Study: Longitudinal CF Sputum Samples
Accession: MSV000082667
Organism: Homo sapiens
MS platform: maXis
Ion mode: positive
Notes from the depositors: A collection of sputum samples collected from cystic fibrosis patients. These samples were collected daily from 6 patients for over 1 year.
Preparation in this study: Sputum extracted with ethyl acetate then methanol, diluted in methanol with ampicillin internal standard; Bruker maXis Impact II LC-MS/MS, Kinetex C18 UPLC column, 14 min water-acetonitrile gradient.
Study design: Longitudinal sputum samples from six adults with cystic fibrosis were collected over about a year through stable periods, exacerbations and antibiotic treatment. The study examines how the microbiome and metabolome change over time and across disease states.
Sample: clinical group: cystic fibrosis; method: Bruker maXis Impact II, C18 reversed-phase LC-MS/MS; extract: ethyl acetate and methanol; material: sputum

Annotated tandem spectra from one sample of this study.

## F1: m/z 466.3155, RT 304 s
strong (>30%): 337.2522 [C24H33O+] 412.2834 [C26H38NO3+ (loss of 3 H2O)] 319.2421 [C24H31+] 209.1303 199.1481 [C15H19+] 227.1436 213.1635 [C16H21+]
medium (5-30%): 211.1483 [C16H19+] 413.2887 158.0804 [C7H12NO3+ from *C(C)CCC(=O)NCC(=O)O] 338.2547 159.1152 157.1012 [C12H13+] 227.1795 [C17H23+] 145.1011 [C11H13+] 119.0848 [C9H11+] 229.1561 320.2446 171.1169 [C13H15+] 223.1465 185.1318 [C14H17+] 161.1328 [C12H17+]
Annotation: glycocholic acid, C26H43NO6, [M+H]+, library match (level 2). SMILES CC(CCC(=O)NCC(=O)O)C1CCC2C3C(O)CC4CC(O)CCC4(C)C3CC(O)C12C

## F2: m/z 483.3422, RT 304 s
strong (>30%): 412.2839 [C26H38NO3+ (loss of H9NO3)] 337.2509 [C24H33O+] 413.2886 227.1421 [C16H19O+]
medium (5-30%): 319.2378 [C19H31N2O2+] 227.1807 338.2548 213.1671 110.0731 185.1313 [C14H17+] 199.1421 211.1523 158.0814 [C7H12NO3+] 121.1034 430.2939 [C26H40NO4+ (loss of 2 H2O + NH3)] 209.1354 237.1630 [C18H21+] 210.1295 320.2437 414.2899 255.1736 [C18H23O+] 161.1301
Annotation: [M+NH4]+ of C26H43NO6. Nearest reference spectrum glycocholic acid, OC1CC2C(C(O)CC3CC(O)CCC32C)C2CCC(C(C)CCC(=O)NCC(=O)O)C12C; the fit is partial, so an isomer is as likely.

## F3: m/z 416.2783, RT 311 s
strong (>30%): 232.1689 [C15H22NO+] 91.0541 [C7H7+ benzyl/tropylium] 380.2569 [C25H34NO2+ (loss of 2 H2O)] 230.1542 [C15H20NO+] 148.0739 135.0803 [C9H11O+] 248.1631 [C15H22NO2+]
medium (5-30%): 133.0655 162.0913 [C10H12NO+] 121.0627 147.0690 160.0779 231.1554 145.1017 [C11H13+] 150.0898 120.0815 398.2712 145.0645 [C10H9O+] 381.2609 131.0849 [C10H11+] 249.1664 163.0948
Annotation: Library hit: Salmeterol; C25H37NO4; [M+H]+; OCc1cc(C(O)CNCCCCCCOCCCCc2ccccc2)ccc1O. Isomers are not excluded.

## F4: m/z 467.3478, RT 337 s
strong (>30%): 414.2990 [C26H40NO3+ (loss of 2 H2O + NH3)] 339.2685 [C24H35O+] 321.2575 [C24H33+] 201.1631 [C15H21+] 177.1262 [C12H17O+]
medium (5-30%): 415.3015 175.1485 [C13H19+] 215.1801 211.1496 189.1618 340.2725 158.0815 [C7H12NO3+] 119.0843 [C9H11+] 149.1300 229.1576 [C16H21O+] 147.1172 [C11H15+] 252.1736 [C18H22N+] 121.1015 [C9H13+] 332.2255 257.1908 161.1311 [C12H17+] 213.1632 [C16H21+]
Annotation: [M+NH4]+ of C26H43NO5: Glycoursodeoxycholic acid, CC(CCC(=O)NCC(=O)O)C1CCC2C3C(O)CC4CC(O)CCC4(C)C3CCC12C, or an isomer much like it.
Candidates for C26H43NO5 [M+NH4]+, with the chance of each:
  glycodeoxycholic acid, CC(CCC(=O)NCC(=O)O)C1CCC2C3CCC4CC(O)CCC4(C)C3CC(O)C12C 0.19
  Glycoursodeoxycholic acid, CC(CCC(=O)NCC(=O)O)C1CCC2C3C(O)CC4CC(O)CCC4(C)C3CCC12C 0.07
  Glycohyodeoxycholic acid, CC(CCC(=O)NCC(=O)O)C1CCC2C3CC(O)C4CC(O)CCC4(C)C3CCC12C 0.04
  not listed 0.70

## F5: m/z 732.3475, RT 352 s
strong (>30%): 659.3201 [C38H45F2N4O2S+ (loss of CH3N3O)] 512.2473 184.0728 229.1186 [C11H13N6+] 660.3112 [C35H43FN7O3S+ (loss of C4H5F)]
medium (5-30%): 605.2730 513.2503 104.0522 [C4H10NS+] 604.7678 199.1804 [C11H23N2O+] 269.1152 339.2849 604.2567 337.2759 362.1371 106.0467 [C4H6F2N+] 637.3331 661.3252 475.2357 [C32H31N2O2+] 473.2256 482.7084 719.3514
Annotation: Level 4: C39H47F2N7O3S | [M+H]+.

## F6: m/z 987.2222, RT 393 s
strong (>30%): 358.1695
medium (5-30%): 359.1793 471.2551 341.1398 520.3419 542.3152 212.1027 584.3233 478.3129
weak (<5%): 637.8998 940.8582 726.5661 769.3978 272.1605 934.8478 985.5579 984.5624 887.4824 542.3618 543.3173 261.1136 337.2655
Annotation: No confident match or formula.

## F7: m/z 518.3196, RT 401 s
strong (>30%): 184.0731 313.2750 [C22H35N+•] 146.9802
medium (5-30%): 459.2494 95.0856 [C7H11+] 125.0005 [C2H6O4P+] 104.1064 [C5H14NO+] 314.2710 460.2508 86.0955 [C5H12N+] 139.1105 [C9H15O+] 118.0925 278.1035
weak (<5%): 367.1671 80.9730 [H2O3P+] 151.1076 331.2104 181.0985 252.2710 147.9901 306.3248 137.1326 [C10H17+]
Annotation: Ion formula C24H50NNaO7P+; adduct and structure open.

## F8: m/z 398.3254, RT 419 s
strong (>30%): 85.0279 [C4H5O2+]
medium (5-30%): 398.3289 [C23H44NO4+ precursor] 255.2277 144.1031 219.2054 331.2150 109.1018 [C8H13+] 237.2162 93.0712 144.1211 137.1299 125.0000 339.2226 255.9960 123.0392 200.1015 184.0710 209.0739 95.0836 183.0670 270.1736 139.0733
Annotation: Ion formula C23H44NO4+; adduct and structure open.

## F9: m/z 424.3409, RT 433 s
strong (>30%): 85.0288 [C4H5O2+]
medium (5-30%): 144.1025 [C7H14NO2+] 424.3447 [C25H46NO4+ precursor] 95.0850 [C7H11+] 84.0794 81.0685 133.1014 [C10H13+] 97.0635 [C6H9O+] 267.1544 119.0880 263.2458 343.1972
weak (<5%): 129.0814 86.0323 103.0373 190.9639 245.2241 105.0681 147.1404 87.0319 135.1153 239.0860
Annotation: Ion formula C25H46NO4+; adduct and structure open.

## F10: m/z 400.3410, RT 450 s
strong (>30%): 85.0284 [C4H5O2+] 400.3398 [C23H46NO4+ precursor]
medium (5-30%): 144.1014 [C7H14NO2+] 341.2661 239.2363 [C16H31O+]
weak (<5%): 342.2694 145.1073 129.0784 95.0845 162.1124
Annotation: Ion formula C23H46NO4+; adduct and structure open. Likely class: Fatty Acyls.

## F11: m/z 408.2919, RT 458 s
strong (>30%): 107.0859 [C8H11+] 95.0857 [C7H11+] 121.1012 [C9H13+] 81.0707 135.1171 [C10H15+] 149.1308 136.0423 [C4H10NO2S+] 93.0691 [C7H9+] 123.1159 [C9H15+] 105.0698 [C8H9+] 119.0149 [C4H7O2S+] 109.1006 [C8H13+] 137.1315 [C10H17+]
medium (5-30%): 91.0531 [C7H7+] 119.0850 [C9H11+] 184.0730 79.0548 [C6H7+] 161.1320 [C12H17+] 264.2647 133.1002 [C10H13+] 147.1193 [C8H19S+] 122.1013
Annotation: C24H42NO2S+; most likely C24H41NO2S as [M+H]+. No structure assigned.
Candidates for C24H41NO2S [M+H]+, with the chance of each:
  COC(=O)C(CS)NCC=C(C)CCC=C(C)CCC=C(C)CCC=C(C)C 0.20
  not listed 0.80

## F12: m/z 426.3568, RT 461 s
strong (>30%): 85.0286 [C4H5O2+] 426.3553 [C25H48NO4+ precursor]
medium (5-30%): 144.1016 [C7H14NO2+] 95.0856 [C7H11+]
weak (<5%): 265.2493 367.2856 93.0688 86.0374 121.0996 135.1136 97.1007 145.1042 297.2051 149.1315 311.2183
Annotation: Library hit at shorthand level: CAR 18:1 | C25H47NO4 | [M+H]+.

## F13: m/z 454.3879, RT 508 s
strong (>30%): 454.3866 [C27H52NO4+ precursor] 85.0281 [C4H5O2+] 144.1019 [C7H14NO2+]
medium (5-30%): 293.2831 [C20H37O+] 283.1904 [C16H27O4+] 135.1190 395.3111 323.1478 297.2015 107.0883
weak (<5%): 255.1605 151.0697 184.0761 95.0848 [C7H11+] 241.1396 245.1956 96.0876 270.1720 163.0344 93.0676 145.1018 251.1220
Annotation: Ion formula C27H52NO4+; adduct and structure open.

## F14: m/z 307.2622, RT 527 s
strong (>30%): 95.0859 [C7H11+] 107.0847 [C8H11+] 105.0692 [C8H9+]
medium (5-30%): 145.0987 131.0854 [C10H11+] 93.0686 135.1172 [C10H15+] 81.0671 109.0993 147.1241 121.1023 173.1310 192.1416 123.1194 161.1013 96.0918 132.0881 164.1601 151.1467 [C11H19+] 94.0657 113.0627 93.0923
Annotation: Ion formula C20H35O2+; adduct and structure open.

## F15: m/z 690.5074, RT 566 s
strong (>30%): 184.0714 549.4886
medium (5-30%): 186.0746 313.2759 [C22H35N+•] 550.5008 379.2475 [C22H35O5+] 109.1000 [C8H13+] 135.1208 113.1289 123.1172 [C9H15+] 137.0548 265.1013 401.2114 198.0553 [C12H8NO2+] 308.1020 617.4617 283.1241 339.2817 257.1424 177.0901 [C11H13O2+] 631.4761 239.1360
Annotation: The ion is best explained as C37H73NO8P+.

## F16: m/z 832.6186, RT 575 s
strong (>30%): 184.0730 [C5H15NO4P+]
medium (5-30%): 361.2736 [C23H37O3+] 185.0768 186.0766 776.5913 [C46H83NO6P+ (loss of C3H4O)] 362.2827 [C26H36N+] 777.5294
weak (<5%): 387.2845 389.3091 651.5341 [C43H71O4+] 775.5207 777.6006 652.5350 830.5595 363.2856 472.3544 [C26H51NO4P+] 829.6866 691.6077 146.9745 832.6277 [C49H87NO7P+ precursor] 652.6048 651.5968
Annotation: Ion formula probably C49H87NO7P+.

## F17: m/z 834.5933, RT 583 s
strong (>30%): 492.4753 [C32H62NO2+] 264.2675 [C18H34N+] 236.2369 [C16H30N+]
medium (5-30%): 493.4783 816.5831 [C44H82NO12+ (loss of H2O)] 474.4658 [C32H60NO+] 184.0726 [C9H12O4+•] 265.2710 282.2795 475.4702 817.5878 462.4648 [C31H60NO+] 252.2682 [C17H34N+] 361.2697 237.2398 254.2464 [C16H32NO+]
weak (<5%): 146.9812 494.4834 476.4799 832.5783 834.6000 [C44H84NO13+ precursor] 654.5267
Annotation: C44H84NO13+; most likely C44H83NO13 as [M+H]+. No structure assigned. Likely class: Sphingolipids.

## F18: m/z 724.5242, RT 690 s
strong (>30%): 184.0732 361.2713 [C21H38NaO3+] 164.0086 [C2H8NNaO4P+]
medium (5-30%): 681.4818 [C37H71NaO7P+ (loss of C2H5N)] 279.2713 339.2870 [C19H40NaO3+] 362.2716 364.2639 119.0844 [C9H11+] 109.0991 269.2263 [C20H29+] 185.0749 135.1139 123.1179 682.4886 280.2682 203.1797 [C15H23+] 237.1094 [C11H18NaO4+] 121.1023 131.0865 561.5124 722.5906
Annotation: Ion formula C39H76NNaO7P+; adduct and structure open. Likely class: Glycerophospholipids. Another ion of the same compound would help confirm this.

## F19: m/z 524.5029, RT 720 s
strong (>30%): 250.2529 [C17H32N+]
medium (5-30%): 264.2667 251.2538 238.2533 [C16H32N+] 268.2587
weak (<5%): 282.2807 184.0730 123.0411 488.4923 181.0822 281.0997 237.1091 302.2643 193.0808 82.0644 123.1147 269.2633 177.0906 265.2717 165.1271 305.1310 252.2722
Annotation: C33H66NO3+; most likely C33H65NO3 as [M+H]+. No structure assigned. Likely class: Sphingolipids.

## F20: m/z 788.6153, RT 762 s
strong (>30%): 184.0726 [C5H15NO4P+]
medium (5-30%): 788.6187 [C44H87NO8P+ precursor] 731.4932 185.0754 733.5135
weak (<5%): 732.4951 146.9779 124.9979
Annotation: C44H87NO8P+; most likely C44H86NO8P as [M+H]+. No structure assigned. Likely class: Glycerophospholipids.
